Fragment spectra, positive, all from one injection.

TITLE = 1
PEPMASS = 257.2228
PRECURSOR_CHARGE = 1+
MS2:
81.070/54 (C6H9+)
83.086/36
95.086/101 (C7H11+)
97.101/41 (C7H13+)
107.085/30
121.101/58 (C9H13+)
135.117/34
138.128/38
140.068/43
177.164/75 (C13H21+ (loss of CH8N2O2))
194.190/209 (C13H24N+ (loss of CH5NO2))
212.201/36
222.186/34
240.196/1000 (C14H26NO2+ (loss of NH3))
257.223/79 (C14H29N2O2+ (precursor))
$$$$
C14H29N2O2+; most likely C14H28N2O2 as [M+H]+. No structure assigned. Confidence 0.80. RT 8.9 min.
Possible structures (probability): tetradecanediamide, NC(=O)CCCCCCCCCCCCC(N)=O as [M+H]+ (44%); 13-cyanotridecanoic acid, N#CCCCCCCCCCCCCC(=O)O as [M+NH4]+ (7%); none of these (49%)

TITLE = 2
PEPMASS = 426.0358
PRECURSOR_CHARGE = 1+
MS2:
92.049/51 (C6H6N+)
108.044/203 (C6H6NO+)
116.028/68 (C3H6N3S+)
156.011/1000 (C6H6NO2S+)
156.081/98 (C11H10N+)
183.092/67
247.053/74 (C12H11N2O2S+)
275.059/35
307.002/49 (C13H11N2OS3+)
329.026/501 (C10H11N5O4S2+•)
426.036/118 (C15H16N5O4S3+ (precursor))
$$$$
C15H16N5O4S3+; most likely C15H15N5O4S3 as [M+H]+. No structure assigned. Class: Benzene and substituted derivatives. Confidence 1.00. RT 8.7 min.
Possible structures for C15H15N5O4S3 [M+H]+ (probability): Cc1nnc(NS(=O)(=O)c2ccc(NS(=O)(=O)c3ccc(N)cc3)cc2)s1 (in silico) (22%); none of these (78%)

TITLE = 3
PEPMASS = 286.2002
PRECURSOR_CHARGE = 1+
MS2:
81.070/40 (C6H9+)
85.028/34
93.070/79 (C7H9+)
95.086/360 (C7H11+)
109.048/64
109.101/134 (C8H13+)
114.091/1000 (C6H12NO+)
115.075/40 (C6H11O2+)
119.086/161 (C9H11+)
131.086/36
132.102/276 (C6H14NO2+)
133.101/65 (C10H13+)
137.096/168 (C9H13O+)
145.101/33
154.123/64 (C9H16NO+)
155.107/601 (C9H15O2+)
156.011/106
157.015/165
159.081/81
171.117/34
173.133/356 (C13H17+)
175.112/31
177.091/70
187.148/31
191.106/32
193.122/94 (C12H17O2+ (loss of C3H11NO2))
197.132/108 (C15H17+ (loss of H11NO4))
215.143/101 (C15H19O+ (loss of H9NO3))
217.005/73
221.154/30
226.180/87 (C13H24NO2+ (loss of C2H4O2))
233.154/385 (C15H21O2+ (loss of 2 H2O + NH3))
251.163/68 (C15H23O3+ (loss of H2O + NH3))
268.190/303 (C15H26NO3+ (loss of H2O))
268.263/90
268.300/30
$$$$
Composition C15H28NO4+; not identified further. Confidence 1.00. RT 8.8 min.

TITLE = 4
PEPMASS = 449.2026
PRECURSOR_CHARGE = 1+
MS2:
82.100/66
87.044/600 (C4H7O2+)
99.853/57
105.032/55
105.055/106 (C4H9O3+)
111.129/75
155.070/1000 (C8H11O3+)
160.075/73
163.964/66
173.081/105 (C8H13O4+)
191.092/89 (C8H15O5+)
219.174/89 (C15H23O+)
259.117/73 (C12H19O6+)
319.106/66
$$$$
C20H33O11+; most likely C20H32O11 as [M+H]+. No structure assigned. Class: Carboxylic acids and derivatives. Confidence 0.96. RT 9.0 min.
Possible structures (probability): CC(O)CC(=O)OC(C)CC(=O)OC(C)CC(=O)OC(C)CC(=O)OC(C)CC(=O)O as [M+H]+ (51%); CC(O)CC(=O)OC(C)CC(=O)OCC(OC(=O)CC(C)OC(=O)CC(C)O)C(O)CO as [M+H-H2O]+ (6%); CC(O)CC(=O)OC(C)CC(=O)OCC(O)C(O)COC(=O)CC(C)OC(=O)CC(C)O as [M+H-H2O]+ (5%); CC(O)CC(=O)OC(C)CC(=O)OC(CO)C(CO)OC(=O)CC(C)OC(=O)CC(C)O as [M+H-H2O]+ (5%); CC(O)CC(=O)OCC(OC(=O)CC(C)O)C(COC(=O)CC(C)O)OC(=O)CC(C)O as [M+H-H2O]+ (4%); none of these (29%)

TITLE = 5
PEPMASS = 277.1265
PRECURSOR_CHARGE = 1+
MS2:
105.018/74 (C3H5O4+)
129.018/95 (C5H5O4+)
133.050/176 (C5H9O4+)
139.003/34
157.050/1000 (C7H9O4+)
203.091/37 (C9H15O5+ (loss of C3H6O2))
$$$$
Triethyl citrate, C12H20O7, [M+H]+, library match (level 2). SMILES CCOC(=O)CC(O)(CC(=O)OCC)C(=O)OCC. Belongs to Organic acids and derivatives > Carboxylic acids and derivatives. RT 9.0 min.

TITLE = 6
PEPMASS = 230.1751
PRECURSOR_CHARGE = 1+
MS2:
81.070/54 (C6H9+)
83.086/79 (C6H11+)
93.070/61 (C7H9+)
95.085/30
97.065/31
107.085/48 (C8H11+)
111.080/33
121.101/37
149.132/218 (C11H17+ (loss of CH7NO3))
159.117/36
166.159/275 (C11H20N+ (loss of CH2O2 + H2O))
167.143/91 (C11H19O+ (loss of CH5NO2))
184.170/67 (C11H22NO+ (loss of CH2O2))
194.154/57 (C12H20NO+ (loss of 2 H2O))
212.164/1000 (C12H22NO2+ (loss of H2O))
$$$$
C12H24NO3+; most likely C12H23NO3 as [M+H]+. No structure assigned. Class: Fatty Acyls. Confidence 0.98. RT 8.7 min.
Possible structures for C12H23NO3 [M+H]+ (probability): 12-amino-12-oxododecanoic acid, NC(=O)CCCCCCCCCCC(=O)O (in silico) (21%); none of these (79%)

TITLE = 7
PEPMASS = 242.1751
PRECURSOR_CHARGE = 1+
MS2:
79.055/39
81.070/185 (C6H9+)
83.086/87 (C6H11+)
85.101/42 (C6H13+)
91.054/96 (C7H7+)
93.070/73 (C7H9+)
95.085/258 (C7H11+)
97.065/75 (C6H9O+)
97.101/42 (C7H13+)
105.070/101 (C8H9+)
107.086/76 (C8H11+)
109.065/31
119.085/185 (C9H11+)
121.101/113 (C9H13+)
123.080/179 (C8H11O+)
133.101/172 (C10H13+)
135.117/127 (C10H15+)
137.132/176 (C10H17+)
147.117/93 (C11H15+ (loss of C2H9NO3))
161.133/1000 (C12H17+ (loss of CH7NO3))
171.117/201 (C13H15+ (loss of H9NO3))
179.143/665 (C12H19O+ (loss of CH5NO2))
184.206/86
189.127/377 (C13H17O+ (loss of 2 H2O + NH3))
189.996/36
197.153/30
207.138/332 (C13H19O2+ (loss of H2O + NH3))
224.164/81 (C13H22NO2+ (loss of H2O))
225.149/177 (C13H21O3+ (loss of NH3))
242.173/311 (C13H24NO3+ (precursor))
$$$$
Composition C13H24NO3+; not identified further. Confidence 0.99. RT 8.6 min.

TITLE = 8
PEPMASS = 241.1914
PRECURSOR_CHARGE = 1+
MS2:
79.054/40 (C6H7+)
81.070/365 (C6H9+)
83.086/135 (C6H11+)
85.065/110 (C5H9O+)
93.070/44 (C7H9+)
95.086/1000 (C7H11+)
97.065/103 (C6H9O+)
97.101/49 (C7H13+)
99.080/58
105.070/62 (C8H9+)
107.086/31 (C8H11+)
109.101/251 (C8H13+)
119.086/106 (C9H11+)
121.101/56 (C9H13+)
133.101/106 (C10H13+)
135.117/73
137.132/88
151.148/80
161.133/496 (C12H17+ (loss of CH8N2O2))
179.143/353 (C12H19O+ (loss of CH6N2O))
197.153/176 (C12H21O2+ (loss of CH4N2))
214.180/509 (C12H24NO2+ (loss of HCN))
215.164/175
224.164/60 (C13H22NO2+ (loss of NH3))
241.193/105 (C13H25N2O2+ (precursor))
$$$$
Level 3: related to the [M]+ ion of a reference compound, C[N+]12CCCCC1C(COC(=O)CCN)CCC2, with -CH2 (-14.0157 Da). That gives C13H25N2O2+. Reads as one CH2 fewer (demethylated form or lower homolog). Treat the relationship as a lead only. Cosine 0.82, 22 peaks. RT 9.0 min.

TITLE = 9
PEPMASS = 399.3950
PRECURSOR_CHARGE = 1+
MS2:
100.112/643 (C6H14N+)
117.139/162 (C6H17N2+)
364.356/83 (C24H46NO+ (loss of H2O + NH3))
371.023/57
381.384/1000 (C24H49N2O+ (loss of H2O))
399.395/513 (C24H51N2O2+ (precursor))
$$$$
C24H51N2O2+; most likely C24H50N2O2 as [M+H]+. No structure assigned. Class: Fatty Acyls. Confidence 0.99. RT 8.9 min.
Possible structures for C24H50N2O2 [M+H]+ (probability): N-(6-aminohexyl)-12-hydroxyoctadecanamide, CCCCCCC(O)CCCCCCCCCCC(=O)NCCCCCCN (30%); CCCCCCCCCCCCCCCC(O)CC(=O)NCCCCCCN (in silico) (4%); CCCCCCCCC(O)CCCCCCCCC(=O)NCCCCCCN (in silico) (3%); none of these (63%)

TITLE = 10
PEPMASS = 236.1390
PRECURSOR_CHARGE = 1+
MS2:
79.054/37 (C6H7+)
81.070/87 (C6H9+)
83.086/78 (C6H11+)
86.060/79 (C4H8NO+)
91.054/101 (C7H7+)
93.070/131 (C7H9+)
94.065/78 (C6H8N+)
95.086/205 (C7H11+)
100.076/39 (C5H10NO+)
105.070/75 (C8H9+)
107.086/84 (C8H11+)
108.081/45 (C7H10N+)
109.101/175 (C8H13+)
119.085/355 (C9H11+)
121.040/261 (C6H5N2O+)
122.096/69 (C8H12N+)
128.107/117 (C7H14NO+)
129.070/96 (C10H9+)
131.073/44 (C9H9N+•)
134.097/138 (C9H12N+)
135.055/73 (C7H7N2O+)
136.112/239 (C9H14N+)
137.096/215 (C9H13O+ (loss of C3H5N3O))
146.097/280 (C10H12N+ (loss of C2H6N2O2))
147.081/133 (C10H11O+ (loss of C2H7N3O))
154.099/169
163.123/77 (C10H15N2+ (loss of C2H3NO2))
164.107/204 (C10H14NO+ (loss of C2H4N2O))
165.091/111 (C10H13O2+ (loss of C2H5N3))
173.119/62
174.092/119 (C11H12NO+ (loss of CH6N2O))
182.118/38 (C10H16NO2+ (loss of C2H2N2))
191.118/101 (C11H15N2O+ (loss of CH3NO))
201.103/77 (C12H13N2O+ (loss of H2O + NH3))
219.112/159 (C12H15N2O2+ (loss of NH3))
236.139/1000 (C12H18N3O2+ (precursor))
$$$$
Tentative composition C12H18N3O2+. Confidence 0.63. RT 9.2 min.

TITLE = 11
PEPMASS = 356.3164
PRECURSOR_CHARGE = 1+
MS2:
79.054/247 (C6H7+)
80.049/103 (C5H6N+)
81.070/461 (C6H9+)
82.065/284 (C5H8N+)
83.085/293 (C6H11+)
85.101/77 (C6H13+)
86.060/62 (C4H8NO+)
91.054/275 (C7H7+)
93.070/361 (C7H9+)
94.065/86 (C6H8N+)
95.086/605 (C7H11+)
97.101/107 (C7H13+)
98.060/102 (C5H8NO+)
105.070/349 (C8H9+)
107.086/466 (C8H11+)
109.101/435 (C8H13+)
110.060/72 (C6H8NO+)
117.070/109 (C9H9+)
119.085/264 (C9H11+)
121.101/308 (C9H13+)
123.116/84 (C9H15+)
131.085/257 (C10H11+)
133.101/115 (C10H13+)
135.080/61 (C9H11O+)
135.117/244 (C10H15+)
145.101/310 (C11H13+)
149.132/93 (C11H17+)
173.132/63 (C13H17+)
198.222/185 (C13H28N+)
221.228/61
285.257/107 (C21H33+ (loss of H9NO3))
302.283/167 (C21H36N+ (loss of 3 H2O))
303.269/214 (C21H35O+ (loss of 2 H2O + NH3))
309.899/92
320.295/1000 (C21H38NO+ (loss of 2 H2O))
338.305/338 (C21H40NO2+ (loss of H2O))
$$$$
C21H42NO3+; most likely C21H41NO3 as [M+H]+. No structure assigned. Confidence 0.82. RT 8.9 min.

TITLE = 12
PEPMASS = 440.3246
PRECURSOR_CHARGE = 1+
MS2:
87.044/57 (C4H7O2+)
97.065/195 (C6H9O+)
115.075/1000 (C6H11O2+)
117.091/443 (C6H13O2+)
140.068/33
173.117/67 (C9H17O3+)
175.133/201 (C9H19O3+)
193.781/33
231.160/46 (C12H23O4+)
281.303/50
293.013/41
299.313/68
$$$$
C21H46NO8+; most likely C21H42O8 as [M+NH4]+. No structure assigned. Class: Organooxygen compounds. Confidence 0.97. RT 8.8 min.
Possible structures for C21H42O8 [M+NH4]+ (probability): CC(O)COC(C)COC(C)COC(C)COC(C)COC(C)COCC1CO1 (in silico) (13%); none of these (87%)

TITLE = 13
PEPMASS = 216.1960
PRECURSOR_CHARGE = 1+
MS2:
79.054/45 (C6H7+)
81.070/309 (C6H9+)
83.086/501 (C6H11+)
85.065/53 (C5H9O+)
85.101/35
86.060/40 (C4H8NO+)
93.070/129 (C7H9+)
95.085/206 (C7H11+)
97.065/173 (C6H9O+)
97.101/383 (C7H13+)
100.076/75 (C5H10NO+)
107.085/320 (C8H11+)
109.101/97 (C8H13+)
111.080/161 (C7H11O+)
111.117/32
114.091/72 (C6H12NO+)
115.075/42 (C6H11O2+)
121.101/255 (C9H13+ (loss of C3H13NO2))
123.117/81 (C9H15+ (loss of C3H11NO2))
125.096/150
129.091/32
135.117/89 (C10H15+ (loss of C2H11NO2))
139.112/65 (C9H15O+ (loss of C3H11NO))
139.148/37
163.148/1000 (C12H19+ (loss of 2 H2O + NH3))
181.159/478 (C12H21O+ (loss of H2O + NH3))
198.185/234 (C12H24NO+ (loss of H2O))
199.169/44 (C12H23O2+ (loss of NH3))
216.196/97 (C12H26NO2+ (precursor))
$$$$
Composition C12H26NO2+; not identified further. Confidence 1.00. RT 8.8 min.

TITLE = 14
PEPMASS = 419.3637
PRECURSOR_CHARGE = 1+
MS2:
83.086/32
91.054/38
95.086/33
105.070/625 (C8H9+)
117.070/316 (C9H9+)
131.085/381 (C10H11+)
143.085/40 (C11H11+)
145.101/146 (C11H13+)
219.174/33
355.302/146 (C25H39O+ (loss of CH8N2O))
377.177/38
384.326/1000 (C26H42NO+ (loss of H2O + NH3))
401.353/340 (C26H45N2O+ (loss of H2O))
419.363/97 (C26H47N2O2+ (precursor))
$$$$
C26H47N2O2+; most likely C26H46N2O2 as [M+H]+. No structure assigned. Confidence 0.85. RT 9.0 min.

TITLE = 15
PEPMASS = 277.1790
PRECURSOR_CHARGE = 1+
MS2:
79.054/36 (C6H7+)
81.070/125 (C6H9+)
91.054/39 (C7H7+)
93.070/208 (C7H9+)
95.086/209 (C7H11+)
97.065/54 (C6H9O+)
105.070/156 (C8H9+)
107.086/183 (C8H11+)
109.065/39 (C7H9O+)
109.101/109 (C8H13+)
119.086/104 (C9H11+)
121.064/52 (C8H9O+)
121.101/51 (C9H13+)
123.081/36 (C8H11O+)
131.086/433 (C10H11+)
133.101/86 (C10H13+)
137.096/51 (C9H13O+)
139.075/38
143.086/117 (C11H11+)
145.101/266 (C11H13+)
147.117/129 (C11H15+)
149.096/46 (C10H13O+)
157.102/106 (C12H13+)
159.117/56 (C12H15+)
161.096/48 (C11H13O+)
171.117/125 (C13H15+)
173.096/168 (C12H13O+)
189.128/40 (C13H17O+ (loss of C4H8O2))
191.107/1000 (C12H15O2+ (loss of C5H10O))
199.148/103 (C15H19+ (loss of C2H6O3))
213.164/38 (C16H21+ (loss of CH2O2 + H2O))
231.091/117
241.159/143 (C17H21O+ (loss of 2 H2O))
259.018/88
259.169/324 (C17H23O2+ (loss of H2O))
277.178/972 (C17H25O3+ (precursor))
$$$$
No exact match. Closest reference: Dihydroartemisinin, CC1CCC2C(C)C(O)OC3OC4(C)CCC1C32OO4 ([M+H-2H2O]+ 249.1485), shifted by +28.0313 (+C2H4). That gives C17H25O3+. The formula is firmer than the structure. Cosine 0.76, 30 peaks. RT 8.7 min.

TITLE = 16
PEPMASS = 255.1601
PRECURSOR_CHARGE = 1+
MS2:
79.054/94 (C6H7+)
81.070/345 (C6H9+)
83.049/105 (C5H7O+)
83.085/76 (C6H11+)
93.070/70 (C7H9+)
95.049/77 (C6H7O+)
95.085/602 (C7H11+)
96.996/93
99.044/66 (C5H7O2+)
99.081/90 (C6H11O+)
105.070/70 (C8H9+)
107.086/86 (C8H11+)
109.101/377 (C8H13+)
111.044/1000 (C6H7O2+)
111.080/89 (C7H11O+)
119.086/118 (C9H11+)
121.101/435 (C9H13+)
123.080/76 (C8H11O+)
135.117/110 (C10H15+)
137.096/232 (C9H13O+)
149.095/264 (C10H13O+)
155.107/285 (C9H15O2+)
159.117/126 (C12H15+ (loss of C2H8O4))
177.127/107 (C12H17O+ (loss of C2H6O3))
183.116/70 (C14H15+ (loss of H8O4))
195.138/124 (C12H19O2+ (loss of C2H4O2))
201.128/114 (C14H17O+ (loss of 3 H2O))
201.164/83
209.154/121 (C13H21O2+ (loss of CH2O2))
210.104/285
219.138/316 (C14H19O2+ (loss of 2 H2O))
237.148/231 (C14H21O3+ (loss of H2O))
237.185/239
240.125/66
250.146/67
255.161/477 (C14H23O4+ (precursor))
$$$$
Composition C14H23O4+; not identified further. This ion alone may not settle the call. Confidence 0.92. RT 9.0 min.

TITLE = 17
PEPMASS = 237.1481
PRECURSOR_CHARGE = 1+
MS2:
81.070/71 (C6H9+)
83.049/145 (C5H7O+)
93.070/40
95.086/54 (C7H11+)
99.044/42 (C5H7O2+)
105.070/40
107.085/41 (C8H11+)
109.101/32
111.044/1000 (C6H7O2+)
119.086/174 (C9H11+)
121.101/232 (C9H13+)
131.085/38
133.101/85 (C10H13+)
135.081/34
157.101/60 (C12H13+ (loss of C2H8O3))
159.117/177 (C12H15+ (loss of C2H6O3))
161.096/52 (C11H13O+ (loss of C3H8O2))
173.132/53 (C13H17+ (loss of CH2O2 + H2O))
177.127/54 (C12H17O+ (loss of C2H4O2))
179.106/80 (C11H15O2+ (loss of C3H6O))
183.117/58 (C14H15+ (loss of 3 H2O))
201.127/43 (C14H17O+ (loss of 2 H2O))
203.939/30
213.923/117
213.947/53
219.138/205 (C14H19O2+ (loss of H2O))
231.933/49
237.145/114
$$$$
Composition C14H21O3+; not identified further. Confidence 1.00. RT 9.0 min.

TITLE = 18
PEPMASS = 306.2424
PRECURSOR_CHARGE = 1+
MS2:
97.065/7
106.065/15 (C7H8N+)
109.065/7 (C7H9O+)
113.060/7
123.117/6
179.943/7
204.102/10
219.174/62 (C15H23O+ (loss of C4H9NO))
246.148/24
274.216/177 (C18H28NO+ (loss of CH4O))
288.162/12
288.196/87
288.228/11
288.268/27
306.242/1000 (C19H32NO2+ (precursor))
$$$$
Composition C19H32NO2+; not identified further. Confidence 0.97. RT 8.6 min.
